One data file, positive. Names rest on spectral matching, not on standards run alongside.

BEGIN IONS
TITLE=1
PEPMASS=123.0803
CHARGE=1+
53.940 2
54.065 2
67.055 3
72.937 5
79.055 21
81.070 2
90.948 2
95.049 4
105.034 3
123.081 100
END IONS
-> Likely formula C8H10O ([M+H]+, ion C8H11O+). (p = 0.96). Retention 34 s.
Annotated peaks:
  123.081 C8H11O+ precursor
  95.049 C6H7O+ (loss of C2H4)
  81.070 C6H9+ (loss of C2H2O)
  79.055 C6H7+ (loss of C2H4O)
  67.055 C5H7+ (loss of C3H4O)

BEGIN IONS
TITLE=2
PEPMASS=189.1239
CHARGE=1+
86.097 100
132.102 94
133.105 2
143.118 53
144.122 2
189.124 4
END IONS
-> Likely formula C8H16N2O3 ([M+H]+, ion C8H17N2O3+). Class: Carboxylic acids and derivatives. (p = 0.97). Retention 37 s.
Chance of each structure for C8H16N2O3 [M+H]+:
  Gly-Ile, CCC(C)C(NC(=O)CN)C(=O)O 0.16
  Gly-Leu, CC(C)CC(NC(=O)CN)C(=O)O 0.12
  something else 0.72
Annotated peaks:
  189.124 C8H17N2O3+ precursor
  143.118 C7H15N2O+ (loss of CH2O2)
  132.102 C6H14NO2+ (loss of C2H3NO)
  86.097 C5H12N+ (loss of C3H5NO3)

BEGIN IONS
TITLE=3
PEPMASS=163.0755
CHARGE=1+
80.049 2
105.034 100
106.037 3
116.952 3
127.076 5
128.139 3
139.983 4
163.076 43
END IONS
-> Ion formula C10H11O2+; adduct and structure open. (p = 1.00). Retention 38 s.
Chance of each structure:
  Allyl benzoate, C=CCOC(=O)c1ccccc1 as [M+H]+ 0.21
  Benzoylacetone, CC(=O)CC(=O)c1ccccc1 as [M+H]+ 0.11
  3-hydroxypropyl benzoate, O=C(OCCCO)c1ccccc1 as [M+H-H2O]+ 0.06
  something else 0.62
Annotated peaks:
  163.076 C10H11O2+ precursor
  105.034 C7H5O+ (loss of C3H6O)

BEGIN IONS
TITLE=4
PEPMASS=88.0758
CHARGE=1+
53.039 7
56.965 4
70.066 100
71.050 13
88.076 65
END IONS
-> Likely formula C4H9NO ([M+H]+, ion C4H10NO+). (p = 0.96). Retention 40 s.
Chance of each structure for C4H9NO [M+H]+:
  3-iminobutan-2-ol, CC(=N)C(C)O 0.12
  4-iminobutan-2-ol, CC(O)CC=N 0.08
  4-iminobutan-1-ol, N=CCCCO 0.05
  something else 0.75
Annotated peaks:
  88.076 C4H10NO+ precursor
  71.050 C4H7O+ (loss of NH3)
  70.066 C4H8N+ (loss of H2O)
  53.039 C4H5+ (loss of H2O + NH3)

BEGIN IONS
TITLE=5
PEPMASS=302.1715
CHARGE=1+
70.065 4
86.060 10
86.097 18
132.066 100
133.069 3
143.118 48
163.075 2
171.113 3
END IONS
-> Likely formula C13H23N3O5 ([M+H]+, ion C13H24N3O5+). Class: Carboxylic acids and derivatives. (p = 1.00). Retention 43 s.
Chance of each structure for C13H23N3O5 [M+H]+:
  CC(C)CC(NC(=O)CN)C(=O)N1CC(O)CC1C(=O)O 0.27
  CCC(C)C(NC(=O)CN)C(=O)N1CC(O)CC1C(=O)O (in silico) 0.06
  something else 0.67
Annotated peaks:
  143.118 C7H15N2O+ (loss of C6H9NO4)
  132.066 C5H10NO3+ (loss of C8H14N2O2)
  86.097 C5H12N+
  86.060 C4H8NO+

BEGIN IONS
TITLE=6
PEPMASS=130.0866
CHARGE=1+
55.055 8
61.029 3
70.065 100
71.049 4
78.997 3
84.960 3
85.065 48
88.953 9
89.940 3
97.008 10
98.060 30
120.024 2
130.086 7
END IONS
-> Ion formula C6H12NO2+; adduct and structure open. (p = 1.00). Retention 48 s.
Annotated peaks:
  130.086 C6H12NO2+ precursor
  98.060 C5H8NO+ (loss of CH4O)
  85.065 C5H9O+ (loss of CH3NO)
  70.065 C4H8N+ (loss of C2H4O2)
  55.055 C4H7+ (loss of C2H5NO2)

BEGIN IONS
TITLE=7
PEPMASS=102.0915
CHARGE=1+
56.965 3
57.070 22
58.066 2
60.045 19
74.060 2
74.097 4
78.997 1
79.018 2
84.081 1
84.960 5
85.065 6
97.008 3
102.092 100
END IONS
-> Ion formula C5H12NO+; adduct and structure open. (p = 1.00). Retention 50 s.
Annotated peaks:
  102.092 C5H12NO+ precursor
  85.065 C5H9O+ (loss of NH3)
  84.081 C5H10N+ (loss of H2O)
  74.097 C4H12N+ (loss of CO)
  74.060 C3H8NO+ (loss of C2H4)
  60.045 C2H6NO+ (loss of C3H6)
  58.066 C3H8N+ (loss of C2H4O)
  57.070 C4H9+ (loss of CH3NO)

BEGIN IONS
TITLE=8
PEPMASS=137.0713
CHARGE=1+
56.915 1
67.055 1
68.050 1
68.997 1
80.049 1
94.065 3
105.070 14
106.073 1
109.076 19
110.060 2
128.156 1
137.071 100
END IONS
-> Ion formula C7H9N2O+; adduct and structure open. (p = 0.98). Retention 51 s.
Annotated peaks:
  137.071 C7H9N2O+ precursor
  110.060 C6H8NO+ (loss of HCN)
  109.076 C6H9N2+ (loss of CO)
  94.065 C6H8N+ (loss of HNCO)
  80.049 C5H6N+ (loss of C2H3NO)
  68.050 C4H6N+ (loss of C3H3NO)
  67.055 C5H7+ (loss of C2H2N2O)

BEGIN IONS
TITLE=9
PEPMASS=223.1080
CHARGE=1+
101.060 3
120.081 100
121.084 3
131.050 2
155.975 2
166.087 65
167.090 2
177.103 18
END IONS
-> Level 2: Glycyl-L-phenylalanine | C11H14N2O3 | [M+H]+ | NCC(=O)NC(Cc1ccccc1)C(=O)O. Class: Organic acids and derivatives / Carboxylic acids and derivatives. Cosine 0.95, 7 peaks. Retention 53 s.
Annotated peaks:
  177.103 C10H13N2O+ (loss of CH2O2)
  166.087 C9H12NO2+ (loss of C2H3NO)
  131.050 C9H7O+ (loss of C2H8N2O2)
  120.081 C8H10N+ phenylalanine immonium

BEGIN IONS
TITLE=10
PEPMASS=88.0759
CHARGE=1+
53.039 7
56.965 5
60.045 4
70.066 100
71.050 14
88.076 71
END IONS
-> Likely formula C4H9NO ([M+H]+, ion C4H10NO+). (p = 0.86). Retention 64 s.
Chance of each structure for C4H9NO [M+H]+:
  3-aminobut-3-en-2-ol, C=C(N)C(C)O 0.12
  1-aminobut-3-en-1-ol, C=CCC(N)O 0.04
  2-methylazetidin-2-ol, CC1(O)CCN1 0.04
  something else 0.80
Annotated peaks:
  88.076 C4H10NO+ precursor
  71.050 C4H7O+ (loss of NH3)
  70.066 C4H8N+ (loss of H2O)
  53.039 C4H5+ (loss of H2O + NH3)

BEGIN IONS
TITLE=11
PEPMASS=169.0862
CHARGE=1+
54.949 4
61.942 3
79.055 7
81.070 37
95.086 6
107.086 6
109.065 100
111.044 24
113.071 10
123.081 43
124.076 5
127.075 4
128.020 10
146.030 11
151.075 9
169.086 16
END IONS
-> Likely formula C9H12O3 ([M+H]+, ion C9H13O3+). (p = 0.81). Retention 69 s.
Chance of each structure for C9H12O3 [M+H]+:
  3-methyl-2-(3-oxobutyl)-2H-furan-5-one, CC(=O)CCC1OC(=O)C=C1C 0.13
  3,5-dimethyl-5-(2-oxopropyl)furan-2-one, CC(=O)CC1(C)C=C(C)C(=O)O1 0.05
  CC(=O)CCC1=C(C)COC1=O (in silico) 0.04
  something else 0.78
Annotated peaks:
  169.086 C9H13O3+ precursor
  151.075 C9H11O2+ (loss of H2O)
  123.081 C8H11O+ (loss of CH2O2)
  111.044 C6H7O2+ (loss of C3H6O)
  109.065 C7H9O+ (loss of C2H4O2)
  107.086 C8H11+ (loss of CH2O3)
  95.086 C7H11+ (loss of C2H2O3)
  81.070 C6H9+ (loss of C3H4O3)
  79.055 C6H7+ (loss of C3H6O3)

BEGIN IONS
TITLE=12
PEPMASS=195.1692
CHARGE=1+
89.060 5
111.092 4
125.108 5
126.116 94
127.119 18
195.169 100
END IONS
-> No annotation. Retention 82 s.

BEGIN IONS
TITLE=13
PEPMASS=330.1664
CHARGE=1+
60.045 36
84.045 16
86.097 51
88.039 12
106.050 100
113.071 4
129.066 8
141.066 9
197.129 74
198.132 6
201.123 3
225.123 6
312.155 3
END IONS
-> Ion formula C14H24N3O6+; adduct and structure open. Class: Carboxylic acids and derivatives. (p = 1.00). Retention 86 s.
Chance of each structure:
  Glu-Leu-Ser, CC(C)CC(NC(=O)C(N)CCC(=O)O)C(=O)NC(CO)C(=O)O as [M+H-H2O]+ 0.12
  CC(C)CC(NC(=O)C1CCC(=O)N1)C(=O)NC(CO)C(=O)O as [M+H]+ (in silico) 0.07
  Glu-Ile-Ser, CCC(C)C(NC(=O)C(N)CCC(=O)O)C(=O)NC(CO)C(=O)O as [M+H-H2O]+ 0.04
  something else 0.77
Annotated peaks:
  225.123 C11H17N2O3+ (loss of C3H7NO3)
  197.129 C10H17N2O2+ (loss of C4H7NO4)
  141.066 C6H9N2O2+ (loss of C8H15NO4)
  129.066 C5H9N2O2+
  106.050 C3H8NO3+
  88.039 C3H6NO2+
  86.097 C5H12N+
  84.045 C4H6NO+
  60.045 C2H6NO+

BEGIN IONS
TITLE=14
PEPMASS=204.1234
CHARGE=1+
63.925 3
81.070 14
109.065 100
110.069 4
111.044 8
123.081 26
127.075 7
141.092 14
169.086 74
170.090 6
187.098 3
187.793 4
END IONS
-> Ion formula C9H18NO4+; adduct and structure open. Class: Lactones. (p = 1.00). Retention 95 s.
Annotated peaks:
  169.086 C9H13O3+ (loss of H2O + NH3)
  141.092 C8H13O2+ (loss of CH5NO2)
  127.075 C7H11O2+ (loss of C2H7NO2)
  123.081 C8H11O+ (loss of CH7NO3)
  111.044 C6H7O2+ (loss of C3H11NO2)
  109.065 C7H9O+ (loss of C2H9NO3)
  81.070 C6H9+ (loss of C3H9NO4)

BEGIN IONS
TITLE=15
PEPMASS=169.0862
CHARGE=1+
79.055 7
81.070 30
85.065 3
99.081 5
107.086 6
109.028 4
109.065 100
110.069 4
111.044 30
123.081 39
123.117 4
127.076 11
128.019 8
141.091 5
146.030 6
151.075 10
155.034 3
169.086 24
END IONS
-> Likely formula C9H12O3 ([M+H]+, ion C9H13O3+). (p = 0.81). Retention 113 s.
Chance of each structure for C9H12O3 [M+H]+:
  3-methyl-2-(3-oxobutyl)-2H-furan-5-one, CC(=O)CCC1OC(=O)C=C1C 0.13
  3,5-dimethyl-5-(2-oxopropyl)furan-2-one, CC(=O)CC1(C)C=C(C)C(=O)O1 0.05
  CC(=O)CCC1=C(C)COC1=O (in silico) 0.04
  something else 0.78
Annotated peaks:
  169.086 C9H13O3+ precursor
  151.075 C9H11O2+ (loss of H2O)
  141.091 C8H13O2+ (loss of CO)
  127.076 C7H11O2+ (loss of C2H2O)
  123.081 C8H11O+ (loss of CH2O2)
  111.044 C6H7O2+ (loss of C3H6O)
  109.065 C7H9O+ (loss of C2H4O2)
  107.086 C8H11+ (loss of CH2O3)
  99.081 C6H11O+ (loss of C3H2O2)
  81.070 C6H9+ (loss of C3H4O3)
  79.055 C6H7+ (loss of C3H6O3)

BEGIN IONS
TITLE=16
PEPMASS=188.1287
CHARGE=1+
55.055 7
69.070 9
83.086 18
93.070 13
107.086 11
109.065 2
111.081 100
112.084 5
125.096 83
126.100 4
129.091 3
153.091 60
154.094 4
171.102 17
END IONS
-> Ion formula C9H18NO3+; adduct and structure open. Class: Lactones. (p = 1.00). Retention 144 s.
Annotated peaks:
  171.102 C9H15O3+ (loss of NH3)
  153.091 C9H13O2+ (loss of H2O + NH3)
  125.096 C8H13O+ (loss of CH5NO2)
  111.081 C7H11O+ (loss of C2H7NO2)
  107.086 C8H11+ (loss of CH7NO3)
  93.070 C7H9+ (loss of C2H9NO3)
  83.086 C6H11+ (loss of C3H7NO3)
  69.070 C5H9+ (loss of C4H9NO3)
  55.055 C4H7+ (loss of C5H11NO3)

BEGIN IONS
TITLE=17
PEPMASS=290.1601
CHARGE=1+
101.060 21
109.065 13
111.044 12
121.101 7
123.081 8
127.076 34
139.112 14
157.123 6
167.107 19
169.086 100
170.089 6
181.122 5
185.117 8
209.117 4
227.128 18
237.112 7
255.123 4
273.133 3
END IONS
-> Ion formula C13H24NO6+; adduct and structure open. (p = 0.99). Retention 152 s.
Annotated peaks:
  255.123 C13H19O5+ (loss of H2O + NH3)
  237.112 C13H17O4+ (loss of 2 H2O + NH3)
  227.128 C12H19O4+ (loss of CH5NO2)
  185.117 C10H17O3+ (loss of C3H7NO3)
  181.122 C11H17O2+ (loss of C2H7NO4)
  169.086 C9H13O3+ (loss of C4H11NO3)
  167.107 C10H15O2+ (loss of C3H9NO4)
  157.123 C9H17O2+ (loss of C4H7NO4)
  139.112 C9H15O+ (loss of C4H9NO5)
  127.076 C7H11O2+ (loss of C6H13NO4)
  123.081 C8H11O+ (loss of C5H13NO5)
  121.101 C9H13+ (loss of C4H11NO6)
  111.044 C6H7O2+ (loss of C7H17NO4)
  109.065 C7H9O+ (loss of C6H15NO5)
  101.060 C5H9O2+ (loss of C8H15NO4)

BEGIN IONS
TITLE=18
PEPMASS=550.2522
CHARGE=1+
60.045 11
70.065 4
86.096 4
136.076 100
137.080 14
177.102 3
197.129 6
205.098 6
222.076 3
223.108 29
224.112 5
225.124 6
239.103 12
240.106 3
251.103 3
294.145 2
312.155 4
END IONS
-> Likely formula C25H35N5O9 ([M+H]+, ion C25H36N5O9+). Class: Polypeptides. (p = 0.96). Retention 156 s.
Chance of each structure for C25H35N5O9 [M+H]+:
  CC(C)CC(NC(=O)C1CCC(=O)N1)C(=O)NC(CO)C(=O)NC(Cc1ccc(O)cc1)C(=O)NCC(=O)O (in silico) 0.12
  CCC(C)C(NC(=O)C1CCC(=O)N1)C(=O)NC(CO)C(=O)NC(Cc1ccc(O)cc1)C(=O)NCC(=O)O (in silico) 0.04
  something else 0.84
Annotated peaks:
  239.103 C11H15N2O4+
  225.124 C11H17N2O3+
  223.108 C11H15N2O3+
  205.098 C11H13N2O2+
  197.129 C10H17N2O2+
  136.076 C8H10NO+
  70.065 C4H8N+
  60.045 C2H6NO+

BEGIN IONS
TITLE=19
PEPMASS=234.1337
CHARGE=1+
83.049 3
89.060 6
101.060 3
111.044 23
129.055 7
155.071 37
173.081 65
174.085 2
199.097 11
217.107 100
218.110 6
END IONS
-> Ion formula C10H20NO5+; adduct and structure open. (p = 1.00). Retention 160 s.
Annotated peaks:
  217.107 C10H17O5+ (loss of NH3)
  199.097 C10H15O4+ (loss of H2O + NH3)
  173.081 C8H13O4+ (loss of C2H7NO)
  155.071 C8H11O3+ (loss of C2H9NO2)
  129.055 C6H9O3+ (loss of C4H11NO2)
  111.044 C6H7O2+ (loss of C4H13NO3)
  89.060 C4H9O2+ (loss of C6H11NO3)

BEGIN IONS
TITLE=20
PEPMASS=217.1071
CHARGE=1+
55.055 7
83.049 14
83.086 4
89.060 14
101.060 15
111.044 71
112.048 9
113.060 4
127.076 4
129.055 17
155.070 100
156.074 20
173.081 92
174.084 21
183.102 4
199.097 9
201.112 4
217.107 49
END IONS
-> Ion formula C10H17O5+; adduct and structure open. (p = 0.99). Retention 162 s.
Annotated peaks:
  217.107 C10H17O5+ precursor
  199.097 C10H15O4+ (loss of H2O)
  173.081 C8H13O4+ (loss of C2H4O)
  155.070 C8H11O3+ (loss of C2H6O2)
  129.055 C6H9O3+ (loss of C4H8O2)
  127.076 C7H11O2+ (loss of C3H6O3)
  113.060 C6H9O2+ (loss of C4H8O3)
  111.044 C6H7O2+ (loss of C4H10O3)
  101.060 C5H9O2+ (loss of C5H8O3)
  89.060 C4H9O2+ (loss of C6H8O3)
  83.049 C5H7O+ (loss of C5H10O4)
  55.055 C4H7+ (loss of C6H10O5)

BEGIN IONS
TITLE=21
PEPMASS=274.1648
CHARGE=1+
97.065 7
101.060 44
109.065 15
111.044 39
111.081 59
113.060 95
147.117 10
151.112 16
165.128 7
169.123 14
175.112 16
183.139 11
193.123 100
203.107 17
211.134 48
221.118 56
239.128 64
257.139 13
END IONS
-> Ion formula C13H24NO5+; adduct and structure open. (p = 1.00). Retention 178 s.
Annotated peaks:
  257.139 C13H21O5+ (loss of NH3)
  239.128 C13H19O4+ (loss of H2O + NH3)
  221.118 C13H17O3+ (loss of 2 H2O + NH3)
  211.134 C12H19O3+ (loss of CH5NO2)
  203.107 C13H15O2+ (loss of H9NO3)
  193.123 C12H17O2+ (loss of CH7NO3)
  183.139 C11H19O2+ (loss of C2H5NO3)
  175.112 C12H15O+ (loss of CH9NO4)
  169.123 C10H17O2+ (loss of C3H7NO3)
  165.128 C11H17O+ (loss of C2H7NO4)
  151.112 C10H15O+ (loss of C3H9NO4)
  147.117 C11H15+ (loss of C2H9NO5)
  113.060 C6H9O2+ (loss of C7H15NO3)
  111.081 C7H11O+ (loss of C6H13NO4)
  111.044 C6H7O2+ (loss of C7H17NO3)
  109.065 C7H9O+ (loss of C6H15NO4)
  101.060 C5H9O2+ (loss of C8H15NO3)
  97.065 C6H9O+ (loss of C7H15NO4)

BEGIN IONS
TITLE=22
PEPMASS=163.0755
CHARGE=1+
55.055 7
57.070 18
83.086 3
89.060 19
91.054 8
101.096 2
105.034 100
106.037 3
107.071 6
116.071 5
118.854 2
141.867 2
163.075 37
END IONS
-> Ion formula C10H11O2+; adduct and structure open. (p = 1.00). Retention 180 s.
Annotated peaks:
  163.075 C10H11O2+ precursor
  105.034 C7H5O+ (loss of C3H6O)
  91.054 C7H7+ (loss of C3H4O2)
  55.055 C4H7+ (loss of C6H4O2)

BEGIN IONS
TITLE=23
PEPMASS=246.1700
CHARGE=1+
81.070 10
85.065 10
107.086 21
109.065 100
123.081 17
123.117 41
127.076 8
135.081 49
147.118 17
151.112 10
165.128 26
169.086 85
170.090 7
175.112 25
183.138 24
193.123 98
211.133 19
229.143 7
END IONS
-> Ion formula C12H24NO4+; adduct and structure open. (p = 1.00). Retention 181 s.
Annotated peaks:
  229.143 C12H21O4+ (loss of NH3)
  211.133 C12H19O3+ (loss of H2O + NH3)
  193.123 C12H17O2+ (loss of 2 H2O + NH3)
  183.138 C11H19O2+ (loss of CH5NO2)
  175.112 C12H15O+ (loss of H9NO3)
  169.086 C9H13O3+ (loss of C3H11NO)
  165.128 C11H17O+ (loss of CH7NO3)
  151.112 C10H15O+ (loss of C2H9NO3)
  147.118 C11H15+ (loss of CH9NO4)
  135.081 C9H11O+ (loss of C3H13NO3)
  127.076 C7H11O2+ (loss of C5H13NO2)
  123.117 C9H15+ (loss of C3H9NO4)
  123.081 C8H11O+ (loss of C4H13NO3)
  109.065 C7H9O+ (loss of C5H15NO3)
  107.086 C8H11+ (loss of C4H13NO4)
  85.065 C5H9O+ (loss of C7H15NO3)
  81.070 C6H9+ (loss of C6H15NO4)

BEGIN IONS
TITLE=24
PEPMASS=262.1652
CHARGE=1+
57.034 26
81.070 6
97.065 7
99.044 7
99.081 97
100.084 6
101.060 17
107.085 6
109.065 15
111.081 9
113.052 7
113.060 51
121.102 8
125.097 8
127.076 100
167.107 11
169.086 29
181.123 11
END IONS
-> Likely formula C12H20O5 ([M+NH4]+, ion C12H24NO5+). (p = 0.97). Retention 181 s.
Annotated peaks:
  181.123 C11H17O2+ (loss of CH7NO3)
  169.086 C9H13O3+ (loss of C3H11NO2)
  167.107 C10H15O2+ (loss of C2H9NO3)
  127.076 C7H11O2+ (loss of C5H13NO3)
  125.097 C8H13O+ (loss of C4H11NO4)
  121.102 C9H13+ (loss of C3H11NO5)
  113.060 C6H9O2+ (loss of C6H15NO3)
  111.081 C7H11O+ (loss of C5H13NO4)
  109.065 C7H9O+ (loss of C5H15NO4)
  107.085 C8H11+ (loss of C4H13NO5)
  101.060 C5H9O2+ (loss of C7H15NO3)
  99.081 C6H11O+ (loss of C6H13NO4)
  99.044 C5H7O2+ (loss of C7H17NO3)
  97.065 C6H9O+ (loss of C6H15NO4)
  81.070 C6H9+ (loss of C6H15NO5)
  57.034 C3H5O+

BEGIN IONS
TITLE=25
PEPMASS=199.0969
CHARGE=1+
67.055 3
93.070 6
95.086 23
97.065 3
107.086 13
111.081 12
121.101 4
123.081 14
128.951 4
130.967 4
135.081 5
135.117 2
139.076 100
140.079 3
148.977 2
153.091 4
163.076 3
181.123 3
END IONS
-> Likely formula C10H14O4 ([M+H]+, ion C10H15O4+). (p = 0.83). Retention 185 s.
Annotated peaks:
  139.076 C8H11O2+ (loss of C2H4O2)
  135.081 C9H11O+ (loss of CH2O2 + H2O)
  123.081 C8H11O+ (loss of C2H4O3)
  111.081 C7H11O+ (loss of C3H4O3)
  107.086 C8H11+ (loss of C2H4O4)
  95.086 C7H11+ (loss of C3H4O4)
  93.070 C7H9+ (loss of C3H6O4)

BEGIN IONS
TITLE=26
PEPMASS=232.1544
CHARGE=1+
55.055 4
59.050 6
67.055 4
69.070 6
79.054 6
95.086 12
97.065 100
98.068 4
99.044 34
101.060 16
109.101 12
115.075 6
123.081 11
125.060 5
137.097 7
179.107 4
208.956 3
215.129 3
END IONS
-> Ion formula C11H22NO4+; adduct and structure open. (p = 1.00). Retention 196 s.
Annotated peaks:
  137.097 C9H13O+ (loss of C2H9NO3)
  125.060 C7H9O2+ (loss of C4H13NO2)
  123.081 C8H11O+ (loss of C3H11NO3)
  115.075 C6H11O2+ (loss of C5H11NO2)
  109.101 C8H13+ (loss of C3H9NO4)
  101.060 C5H9O2+ (loss of C6H13NO2)
  99.044 C5H7O2+ (loss of C6H15NO2)
  97.065 C6H9O+ (loss of C5H13NO3)
  95.086 C7H11+ (loss of C4H11NO4)
  79.054 C6H7+ (loss of C5H15NO4)
  69.070 C5H9+ (loss of C6H13NO4)
  67.055 C5H7+ (loss of C6H15NO4)
  59.050 C3H7O+ (loss of C8H15NO3)

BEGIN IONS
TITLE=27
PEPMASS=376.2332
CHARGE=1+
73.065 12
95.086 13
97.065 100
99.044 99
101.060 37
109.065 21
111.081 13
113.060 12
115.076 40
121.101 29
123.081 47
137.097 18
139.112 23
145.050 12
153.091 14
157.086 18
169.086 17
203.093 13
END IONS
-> Likely formula C18H30O7 ([M+NH4]+, ion C18H34NO7+). (p = 0.94). Retention 202 s.
Annotated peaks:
  169.086 C9H13O3+
  157.086 C8H13O3+
  153.091 C9H13O2+
  145.050 C6H9O4+
  139.112 C9H15O+
  137.097 C9H13O+
  123.081 C8H11O+
  121.101 C9H13+
  115.076 C6H11O2+
  113.060 C6H9O2+
  111.081 C7H11O+
  109.065 C7H9O+
  101.060 C5H9O2+
  99.044 C5H7O2+
  97.065 C6H9O+
  95.086 C7H11+
  73.065 C4H9O+

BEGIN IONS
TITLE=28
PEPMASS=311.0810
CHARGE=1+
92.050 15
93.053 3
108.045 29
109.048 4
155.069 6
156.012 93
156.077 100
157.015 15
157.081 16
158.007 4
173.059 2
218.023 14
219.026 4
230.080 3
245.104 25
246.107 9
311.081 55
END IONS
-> Putatively Sulfadimethoxine (C12H14N4O4S, [M+H]+): COc1cc(NS(=O)(=O)c2ccc(N)cc2)nc(OC)n1 Could also be Sulfadoxine (COc1ncnc(NS(=O)(=O)c2ccc(N)cc2)c1OC). Class: Benzenoids / Benzene and substituted derivatives. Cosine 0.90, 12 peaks. Retention 205 s.
Annotated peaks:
  311.081 C12H15N4O4S+ precursor
  245.104 C12H13N4O2+ (loss of H2O2S)
  218.023 C6H8N3O4S+ (loss of C6H7N)
  156.077 C6H10N3O2+ (loss of C6H5NO2S)
  156.012 C6H6NO2S+ (loss of C6H9N3O2)
  108.045 C6H6NO+
  92.050 C6H6N+

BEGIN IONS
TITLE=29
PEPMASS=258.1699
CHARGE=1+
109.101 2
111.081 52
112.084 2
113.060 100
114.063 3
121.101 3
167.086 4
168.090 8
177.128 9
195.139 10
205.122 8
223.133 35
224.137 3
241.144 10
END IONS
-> Ion formula C13H24NO4+; adduct and structure open. Class: Lactones. (p = 1.00). Retention 210 s.
Annotated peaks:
  241.144 C13H21O4+ (loss of NH3)
  223.133 C13H19O3+ (loss of H2O + NH3)
  205.122 C13H17O2+ (loss of 2 H2O + NH3)
  195.139 C12H19O2+ (loss of CH5NO2)
  177.128 C12H17O+ (loss of CH7NO3)
  113.060 C6H9O2+ (loss of C7H15NO2)
  111.081 C7H11O+ (loss of C6H13NO3)

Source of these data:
Organism or sample type: Homo sapiens
Instrument: Q Exactive
Preparation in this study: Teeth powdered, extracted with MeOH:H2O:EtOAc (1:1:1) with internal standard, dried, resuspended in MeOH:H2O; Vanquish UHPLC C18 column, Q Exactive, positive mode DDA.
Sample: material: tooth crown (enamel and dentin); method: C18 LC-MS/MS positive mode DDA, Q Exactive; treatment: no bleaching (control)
Dataset: phase 3 300 human teeth samples
